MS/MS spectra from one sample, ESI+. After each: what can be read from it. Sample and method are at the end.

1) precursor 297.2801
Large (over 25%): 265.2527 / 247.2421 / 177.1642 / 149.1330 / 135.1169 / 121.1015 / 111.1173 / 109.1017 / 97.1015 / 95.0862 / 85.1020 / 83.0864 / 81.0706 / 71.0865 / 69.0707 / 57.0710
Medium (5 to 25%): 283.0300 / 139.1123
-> Main product ions: 135.1169 C10H15+, 121.1015 C9H13+, 69.0707 C5H9+. Ion formula C19H37O2+; adduct and structure open. Confidence 1.00. Retention 769 s.

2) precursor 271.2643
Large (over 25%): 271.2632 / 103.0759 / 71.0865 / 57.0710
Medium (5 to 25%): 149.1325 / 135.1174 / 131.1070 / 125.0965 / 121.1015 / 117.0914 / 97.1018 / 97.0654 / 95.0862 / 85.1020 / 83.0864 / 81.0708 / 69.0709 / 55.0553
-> Fragment formulas: 117.0914 C6H13O2+, 103.0759 C5H11O2+, 83.0864 C6H11+, 71.0865 C5H11+, 69.0709 C5H9+, 57.0710 C4H9+. Ion C17H35O2+, likely [M+H]+ of C17H34O2; structure open. Likely class: Fatty Acyls. Confidence 0.99. Retention 770 s.
Candidates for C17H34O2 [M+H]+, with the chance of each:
Methyl hexadecanoate, CCCCCCCCCCCCCCCC(=O)OC, p=38%
none of these, p=62%

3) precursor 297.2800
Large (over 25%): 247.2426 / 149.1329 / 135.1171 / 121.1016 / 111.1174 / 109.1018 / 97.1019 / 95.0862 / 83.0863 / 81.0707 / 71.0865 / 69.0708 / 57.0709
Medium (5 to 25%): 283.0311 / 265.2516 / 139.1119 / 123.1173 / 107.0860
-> Ion formula C19H37O2+; adduct and structure open. Likely class: Fatty Acyls. Confidence 1.00. Retention 770 s.

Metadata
Organism or sample type: Streptomyces coelicolor
MS platform: Diones UltiMate 3000
Preparation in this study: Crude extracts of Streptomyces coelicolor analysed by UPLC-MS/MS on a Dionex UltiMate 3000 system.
Title: Streptomyces data August 2019
MassIVE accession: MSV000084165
